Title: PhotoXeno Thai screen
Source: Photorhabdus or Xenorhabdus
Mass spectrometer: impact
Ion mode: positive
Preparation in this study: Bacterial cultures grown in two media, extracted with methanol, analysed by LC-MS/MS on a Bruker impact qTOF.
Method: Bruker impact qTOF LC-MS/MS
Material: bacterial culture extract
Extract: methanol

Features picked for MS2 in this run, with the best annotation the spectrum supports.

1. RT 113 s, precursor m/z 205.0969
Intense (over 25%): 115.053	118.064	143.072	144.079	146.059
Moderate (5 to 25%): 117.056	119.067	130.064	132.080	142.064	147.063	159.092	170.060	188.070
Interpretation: Putatively Tryptophan (C11H12N2O2, [M+H]+): NC(Cc1c[nH]c2ccccc12)C(=O)O.
Fragment ions: 115.053 C9H7+ (loss of C2H6N2O2); 118.064 C8H8N+ from *c1c[nH]c2ccccc12; 130.064 C9H8N+ indolylmethyl (quinolinium); 132.080 C9H10N+ from *Cc1c[nH]c2ccccc12; 142.064 C10H8N+ (loss of CH5NO2); 144.079 C10H10N+ (loss of CH3NO2); 146.059 C9H8NO+ (loss of C2H5NO); 159.092 C10H11N2+ tryptophan immonium; 170.060 C11H8NO+ (loss of H2O + NH3); 188.070 C11H10NO2+ (loss of NH3)

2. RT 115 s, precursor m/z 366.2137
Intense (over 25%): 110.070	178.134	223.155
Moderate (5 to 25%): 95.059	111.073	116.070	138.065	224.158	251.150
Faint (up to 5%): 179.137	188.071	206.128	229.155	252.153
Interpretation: C17H28N5O4+; most likely C17H27N5O4 as [M+H]+. No structure assigned.
Fragment ions: 95.059 C5H7N2+; 110.070 C5H8N3+; 116.070 C5H10NO2+; 138.065 C6H8N3O+; 206.128 C11H16N3O+; 223.155 C11H19N4O+; 251.150 C12H19N4O2+
Structure candidates for C17H27N5O4 [M+H]+, most likely first: CC(C)CC(NC(=O)C(N)Cc1cnc[nH]1)C(=O)N1CCCC1C(=O)O 44%; CCC(C)C(NC(=O)C(N)Cc1cnc[nH]1)C(=O)N1CCCC1C(=O)O 16%; none of these 40%

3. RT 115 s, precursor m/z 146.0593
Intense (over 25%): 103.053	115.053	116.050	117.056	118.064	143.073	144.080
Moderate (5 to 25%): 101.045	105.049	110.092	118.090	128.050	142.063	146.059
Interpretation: The ion is C9H8NO+. Possibly formed in the source.
Fragment ions: 103.053 C8H7+ (loss of HNCO); 116.050 C8H6N+ (loss of CH2O); 118.064 C8H8N+ (loss of CO); 128.050 C9H6N+ (loss of H2O)

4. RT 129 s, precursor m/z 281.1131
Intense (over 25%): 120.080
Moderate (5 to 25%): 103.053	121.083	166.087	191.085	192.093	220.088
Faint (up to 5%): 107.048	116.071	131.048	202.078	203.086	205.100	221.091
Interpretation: C13H17N2O5+; most likely C13H16N2O5 as [M+H]+. No structure assigned.
Fragment ions: 103.053 C8H7+; 120.080 C8H10N+; 166.087 C9H12NO2+

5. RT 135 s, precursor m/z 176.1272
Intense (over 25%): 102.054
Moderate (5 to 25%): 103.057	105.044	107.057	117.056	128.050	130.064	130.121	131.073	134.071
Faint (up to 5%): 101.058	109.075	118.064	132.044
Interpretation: C8H18NO3+; most likely C8H17NO3 as [M+H]+. No structure assigned.
Fragment ions: 101.058 C5H9O2+ (loss of C3H9NO); 102.054 C4H8NO2+ (loss of C4H10O); 130.121 C7H16NO+ (loss of CH2O2)

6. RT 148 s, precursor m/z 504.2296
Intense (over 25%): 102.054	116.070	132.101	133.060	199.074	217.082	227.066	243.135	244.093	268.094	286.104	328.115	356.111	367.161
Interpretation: C20H34N5O10+; most likely C20H33N5O10 as [M+H]+. No structure assigned.
Fragment ions: 102.054 C4H8NO2+; 116.070 C5H10NO2+; 132.101 C6H14NO2+; 133.060 C4H9N2O3+; 199.074 C13H11O2+; 217.082 C8H13N2O5+; 227.066 C9H11N2O5+; 286.104 C11H16N3O6+

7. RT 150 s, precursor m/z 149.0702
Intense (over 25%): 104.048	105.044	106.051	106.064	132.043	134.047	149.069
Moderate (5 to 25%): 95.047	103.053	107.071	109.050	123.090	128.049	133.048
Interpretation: The ion is C8H9N2O+.
Fragment ions: 104.048 C7H6N+ (loss of CH3NO); 105.044 C6H5N2+ (loss of C2H4O); 106.064 C7H8N+ (loss of HNCO); 132.043 C8H6NO+ (loss of NH3); 149.069 C8H9N2O+ precursor

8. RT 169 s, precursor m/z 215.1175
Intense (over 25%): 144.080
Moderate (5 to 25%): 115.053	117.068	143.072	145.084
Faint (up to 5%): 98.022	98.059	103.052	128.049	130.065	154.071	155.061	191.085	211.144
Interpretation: C13H15N2O+; most likely C13H14N2O as [M+H]+. No structure assigned.
Fragment ions: 115.053 C9H7+; 117.068 C9H9+ (loss of C4H6N2O); 130.065 C9H8N+ (loss of C4H7NO); 144.080 C10H10N+ (loss of C3H5NO); 155.061 C10H7N2+ (loss of C3H8O)
Structure candidates for C13H14N2O [M+H]+, most likely first: C3 1 N-Acyl Tryptamine, C=CC(=O)NCCc1c[nH]c2ccccc12 13%; none of these 87%

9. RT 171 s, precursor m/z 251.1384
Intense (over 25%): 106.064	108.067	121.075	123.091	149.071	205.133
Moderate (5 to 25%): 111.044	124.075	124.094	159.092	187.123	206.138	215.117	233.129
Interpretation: Ion formula probably C13H19N2O3+. This ion alone may not settle the call.
Fragment ions: 106.064 C7H8N+; 111.044 C6H7O2+; 121.075 C7H9N2+; 123.091 C7H11N2+; 124.075 C7H10NO+; 149.071 C8H9N2O+; 159.092 C10H11N2+ (loss of C3H8O3); 187.123 C12H15N2+ (loss of CH2O2 + H2O); 205.133 C12H17N2O+ (loss of CH2O2); 215.117 C13H15N2O+ (loss of 2 H2O); 233.129 C13H17N2O2+ (loss of H2O)

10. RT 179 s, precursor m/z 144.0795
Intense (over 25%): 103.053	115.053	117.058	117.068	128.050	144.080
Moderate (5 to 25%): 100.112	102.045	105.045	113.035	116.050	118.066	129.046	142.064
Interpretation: The ion is C10H10N+.
Fragment ions: 103.053 C8H7+ (loss of C2H3N); 115.053 C9H7+ (loss of CH3N); 116.050 C8H6N+ (loss of C2H4); 117.068 C9H9+ (loss of HCN); 118.066 C8H8N+ (loss of C2H2); 128.050 C9H6N+ (loss of CH4); 144.080 C10H10N+ precursor

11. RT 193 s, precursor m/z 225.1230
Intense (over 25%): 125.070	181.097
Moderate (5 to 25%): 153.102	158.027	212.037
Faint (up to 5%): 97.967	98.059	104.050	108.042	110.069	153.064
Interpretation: The ion is C11H17N2O3+.
Fragment ions: 98.059 C5H8NO+; 125.070 C6H9N2O+; 153.102 C8H13N2O+ (loss of C3H4O2); 181.097 C9H13N2O2+ (loss of C2H4O)

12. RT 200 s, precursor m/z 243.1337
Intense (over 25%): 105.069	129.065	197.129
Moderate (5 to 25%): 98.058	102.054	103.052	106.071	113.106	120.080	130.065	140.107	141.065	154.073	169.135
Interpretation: C11H19N2O4+; most likely C11H18N2O4 as [M+H]+. No structure assigned.
Fragment ions: 98.058 C5H8NO+; 102.054 C4H8NO2+; 103.052 C8H7+; 105.069 C8H9+; 113.106 C6H13N2+; 120.080 C8H10N+; 129.065 C5H9N2O2+; 130.065 C9H8N+; 140.107 C8H14NO+; 141.065 C6H9N2O2+; 197.129 C10H17N2O2+ (loss of CH2O2)

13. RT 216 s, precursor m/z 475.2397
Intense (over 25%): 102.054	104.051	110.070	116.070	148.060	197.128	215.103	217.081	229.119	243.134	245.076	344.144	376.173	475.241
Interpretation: C20H35N4O9+; most likely C20H34N4O9 as [M+H]+. No structure assigned.
Fragment ions: 102.054 C4H8NO2+; 104.051 C7H6N+; 110.070 C5H8N3+; 116.070 C5H10NO2+; 148.060 C5H10NO4+; 197.128 C10H17N2O2+; 217.081 C8H13N2O5+; 245.076 C9H13N2O6+; 475.241 C20H35N4O9+ precursor

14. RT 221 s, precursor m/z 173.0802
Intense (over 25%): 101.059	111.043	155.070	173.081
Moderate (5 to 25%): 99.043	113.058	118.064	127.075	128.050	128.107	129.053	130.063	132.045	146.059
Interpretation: The ion is C8H13O4+.
Fragment ions: 99.043 C5H7O2+ (loss of C3H6O2); 101.059 C5H9O2+ (loss of C3H4O2); 111.043 C6H7O2+ (loss of C2H6O2); 113.058 C6H9O2+ (loss of C2H4O2); 127.075 C7H11O2+ (loss of CH2O2); 129.053 C6H9O3+ (loss of C2H4O); 155.070 C8H11O3+ (loss of H2O); 173.081 C8H13O4+ precursor
Structure candidates, most likely first: 1,4-dioxecane-5,10-dione, O=C1CCCCC(=O)OCCO1 as [M+H]+ 22%; 6-(2-hydroxyethoxy)-6-oxohexanoic acid, O=C(O)CCCCC(=O)OCCO as [M+H-H2O]+ 9%; none of these 69%

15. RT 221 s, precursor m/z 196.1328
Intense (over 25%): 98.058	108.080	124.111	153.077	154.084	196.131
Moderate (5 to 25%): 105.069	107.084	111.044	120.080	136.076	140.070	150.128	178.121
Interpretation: The ion is C11H18NO2+.
Fragment ions: 98.058 C5H8NO+ (loss of C6H10O); 105.069 C8H9+ (loss of C3H9NO2); 107.084 C8H11+ (loss of C3H7NO2); 108.080 C7H10N+ (loss of C4H8O2); 111.044 C6H7O2+ (loss of C5H11N); 120.080 C8H10N+ (loss of C3H8O2); 124.111 C8H14N+ (loss of C3H4O2); 136.076 C8H10NO+ (loss of C3H8O); 140.070 C7H10NO2+ (loss of C4H8); 150.128 C10H16N+ (loss of CH2O2); 154.084 C8H12NO2+ (loss of C3H6); 178.121 C11H16NO+ (loss of H2O); 196.131 C11H18NO2+ precursor

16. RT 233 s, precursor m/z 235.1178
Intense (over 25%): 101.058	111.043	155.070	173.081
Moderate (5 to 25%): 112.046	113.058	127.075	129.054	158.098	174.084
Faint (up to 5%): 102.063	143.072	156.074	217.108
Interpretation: Level 4: C11H11N3O2 | [M+NH4]+.
Fragment ions: 101.058 C5H9O2+; 111.043 C6H7O2+; 113.058 C6H9O2+; 127.075 C7H11O2+; 173.081 C9H9N4+ (loss of C2H6O2)

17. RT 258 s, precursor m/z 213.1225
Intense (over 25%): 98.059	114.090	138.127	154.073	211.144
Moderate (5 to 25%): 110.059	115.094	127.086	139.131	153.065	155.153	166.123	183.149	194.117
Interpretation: The ion is C10H17N2O3+. Possibly formed in the source.
Fragment ions: 98.059 C5H8NO+; 110.059 C6H8NO+; 114.090 C6H12NO+ (loss of C4H5NO2); 127.086 C6H11N2O+ (loss of C4H6O2); 138.127 C9H16N+ (loss of CHNO3); 153.065 C7H9N2O2+ (loss of C3H8O)

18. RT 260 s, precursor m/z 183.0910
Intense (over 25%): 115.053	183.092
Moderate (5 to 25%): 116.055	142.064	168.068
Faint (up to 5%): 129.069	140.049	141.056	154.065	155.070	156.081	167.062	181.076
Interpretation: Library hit: Harman; C12H10N2; [M+H]+; Cc1nccc2c1[nH]c1ccccc12.
Fragment ions: 115.053 C9H7+ (loss of C3H4N2); 129.069 C10H9+ (loss of C2H2N2); 140.049 C10H6N+ (loss of C2H5N); 142.064 C10H8N+ (loss of C2H3N); 154.065 C11H8N+ (loss of CH3N); 156.081 C11H10N+ (loss of HCN); 183.092 C12H11N2+ precursor

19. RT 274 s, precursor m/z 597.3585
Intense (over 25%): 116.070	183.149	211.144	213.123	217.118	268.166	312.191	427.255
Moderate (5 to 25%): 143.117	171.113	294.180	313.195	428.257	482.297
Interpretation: C28H49N6O8+; most likely C28H48N6O8 as [M+H]+. No structure assigned.
Fragment ions: 116.070 C5H10NO2+; 143.117 C7H15N2O+; 171.113 C8H15N2O2+; 183.149 C10H19N2O+; 211.144 C11H19N2O2+; 213.123 C10H17N2O3+; 294.180 C15H24N3O3+; 482.297 C23H40N5O6+

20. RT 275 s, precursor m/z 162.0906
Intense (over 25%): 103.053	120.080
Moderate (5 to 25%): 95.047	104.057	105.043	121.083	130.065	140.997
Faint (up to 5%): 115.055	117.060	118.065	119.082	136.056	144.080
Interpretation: The ion is C10H12NO+.
Fragment ions: 95.047 C6H7O+ (loss of C4H5N); 103.053 C8H7+ (loss of C2H5NO); 118.065 C8H8N+ (loss of C2H4O); 120.080 C8H10N+ (loss of C2H2O); 130.065 C9H8N+ (loss of CH4O); 144.080 C10H10N+ (loss of H2O)

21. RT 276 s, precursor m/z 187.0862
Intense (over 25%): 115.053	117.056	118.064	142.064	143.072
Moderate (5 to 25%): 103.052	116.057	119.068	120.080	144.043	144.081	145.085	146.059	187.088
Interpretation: The ion is C11H11N2O+.
Fragment ions: 103.052 C8H7+ (loss of C3H4N2O); 115.053 C9H7+ (loss of C2H4N2O); 118.064 C8H8N+ (loss of C3H3NO); 120.080 C8H10N+ (loss of C3HNO); 142.064 C10H8N+ (loss of CH3NO); 144.043 C9H6NO+ (loss of C2H5N); 144.081 C10H10N+ (loss of HNCO); 146.059 C9H8NO+ (loss of C2H3N)
Structure candidates, most likely first: Tryptophan, NC(Cc1c[nH]c2ccccc12)C(=O)O as [M+H-H2O]+ 30%; Oxonoreleagnine, OC1=NCCc2c1[nH]c1ccccc21 as [M+H]+ 6%; none of these 64%

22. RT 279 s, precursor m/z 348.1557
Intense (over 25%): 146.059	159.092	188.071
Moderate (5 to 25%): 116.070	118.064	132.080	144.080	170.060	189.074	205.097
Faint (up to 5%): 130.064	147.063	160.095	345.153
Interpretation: C17H22N3O5+; most likely C17H21N3O5 as [M+H]+. No structure assigned.
Fragment ions: 116.070 C5H10NO2+; 118.064 C8H8N+; 130.064 C9H8N+; 132.080 C9H10N+; 144.080 C10H10N+; 146.059 C9H8NO+; 159.092 C10H11N2+; 170.060 C11H8NO+; 188.071 C11H10NO2+; 205.097 C11H13N2O2+

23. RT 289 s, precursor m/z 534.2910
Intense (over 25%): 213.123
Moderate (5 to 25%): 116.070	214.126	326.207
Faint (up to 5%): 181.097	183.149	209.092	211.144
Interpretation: C26H40N5O7+; most likely C26H39N5O7 as [M+H]+. No structure assigned.
Fragment ions: 116.070 C5H10NO2+; 181.097 C9H13N2O2+; 213.123 C10H17N2O3+

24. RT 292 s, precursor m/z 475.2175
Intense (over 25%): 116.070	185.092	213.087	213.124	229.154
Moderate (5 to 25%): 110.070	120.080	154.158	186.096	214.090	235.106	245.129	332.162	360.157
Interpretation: C23H31N4O7+; most likely C23H30N4O7 as [M+H]+. No structure assigned.
Fragment ions: 110.070 C5H8N3+; 116.070 C5H10NO2+; 120.080 C8H10N+; 154.158 C10H20N+; 185.092 C8H13N2O3+; 229.154 C11H21N2O3+; 235.106 C12H15N2O3+
Structure candidates for C23H30N4O7 [M+H]+, most likely first: NC(CC(=O)O)C(=O)N1CCCC1C(=O)NC(Cc1ccccc1)C(=O)N1CCCC1C(=O)O (in silico) 13%; none of these 87%

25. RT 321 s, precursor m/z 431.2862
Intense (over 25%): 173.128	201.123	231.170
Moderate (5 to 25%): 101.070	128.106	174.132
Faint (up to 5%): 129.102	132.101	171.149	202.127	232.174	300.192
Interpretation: C20H39N4O6+; most likely C20H38N4O6 as [M+H]+. No structure assigned.
Fragment ions: 101.070 C4H9N2O+; 128.106 C7H14NO+; 132.101 C6H14NO2+; 173.128 C8H17N2O2+; 201.123 C9H17N2O3+; 231.170 C11H23N2O3+
Structure candidates for C20H38N4O6 [M+H]+, most likely first: CC(C)CC(NC(=O)C(NC(=O)C(NC(=O)C(N)C(C)O)C(C)C)C(C)C)C(=O)O (in silico) 8%; CCC(C)C(NC(=O)C(NC(=O)C(NC(=O)C(N)C(C)O)C(C)C)C(C)C)C(=O)O (in silico) 6%; none of these 86%

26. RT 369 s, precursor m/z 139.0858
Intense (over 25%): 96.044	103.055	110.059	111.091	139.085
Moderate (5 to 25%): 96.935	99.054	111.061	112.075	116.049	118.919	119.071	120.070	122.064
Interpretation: C7H11N2O+; most likely C7H10N2O as [M+H]+. No structure assigned.
Fragment ions: 96.044 C5H6NO+ (loss of C2H5N); 99.054 C4H7N2O+ (loss of C3H4); 110.059 C6H8NO+ (loss of CH3N); 111.091 C6H11N2+ (loss of CO); 112.075 C6H10NO+ (loss of HCN); 139.085 C7H11N2O+ precursor

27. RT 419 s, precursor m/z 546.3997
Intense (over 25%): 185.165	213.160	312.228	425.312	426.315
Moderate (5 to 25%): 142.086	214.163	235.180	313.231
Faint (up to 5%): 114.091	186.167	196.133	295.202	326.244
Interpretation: C30H52N5O4+; most likely C30H51N5O4 as [M+H]+. No structure assigned.
Fragment ions: 142.086 C7H12NO2+; 185.165 C10H21N2O+; 213.160 C11H21N2O2+; 235.180 C14H23N2O+
Structure candidates for C30H51N5O4 [M+H]+, most likely first: Rhabdopeptide K, CNC(C(=O)NC(C(=O)NC(C(=O)N(C)C(C(=O)NCCc1ccccc1)C(C)C)C(C)C)C(C)C)C(C)C 30%; CC(C)C(N)C(=O)N(C)C(C(=O)NC(C(=O)N(C)C(C(=O)NCCc1ccccc1)C(C)C)C(C)C)C(C)C (in silico) 4%; none of these 66%

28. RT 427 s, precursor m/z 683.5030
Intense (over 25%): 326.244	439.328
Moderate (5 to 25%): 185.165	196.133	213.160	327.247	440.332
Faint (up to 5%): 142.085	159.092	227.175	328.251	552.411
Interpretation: C35H67N6O7+; most likely C35H66N6O7 as [M+H]+. No structure assigned.
Fragment ions: 185.165 C10H21N2O+; 196.133 C11H18NO2+; 213.160 C11H21N2O2+; 439.328 C23H43N4O4+
Structure candidates for C35H66N6O7 [M+H]+, most likely first: CNC(C(=O)NC(C(=O)N(C)C(C(=O)N(C)C(C(=O)N(C)C(C(=O)N(C)C(C(=O)O)C(C)C)C(C)C)C(C)C)C(C)C)C(C)C)C(C)C (in silico) 19%; none of these 81%

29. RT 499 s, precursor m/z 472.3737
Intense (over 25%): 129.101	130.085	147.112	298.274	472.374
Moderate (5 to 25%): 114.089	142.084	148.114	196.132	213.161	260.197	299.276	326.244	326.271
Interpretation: C25H50N3O5+; most likely C25H49N3O5 as [M+H]+. No structure assigned.
Fragment ions: 114.089 C6H12NO+; 130.085 C6H12NO2+; 142.084 C7H12NO2+; 147.112 C6H15N2O2+; 196.132 C11H18NO2+; 260.197 C12H26N3O3+; 298.274 C18H36NO2+; 472.374 C25H50N3O5+ precursor

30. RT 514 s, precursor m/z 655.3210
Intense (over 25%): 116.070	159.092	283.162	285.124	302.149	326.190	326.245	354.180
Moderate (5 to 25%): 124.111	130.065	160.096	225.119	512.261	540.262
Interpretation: C36H43N6O6+; most likely C36H42N6O6 as [M+H]+. No structure assigned.
Fragment ions: 116.070 C5H10NO2+; 124.111 C8H14N+; 130.065 C9H8N+; 159.092 C10H11N2+; 225.119 C6H17N4O5+; 326.190 C24H24N+; 540.262 C31H34N5O4+
Structure candidates for C36H42N6O6 [M+H]+, most likely first: Xeneprotide B, CC(C)CC(=O)NC1C(=O)NC(Cc2c[nH]c3ccccc23)C(=O)NC(Cc2c[nH]c3ccccc23)C(=O)N2CCCC2C(=O)OC1C 51%; none of these 49%
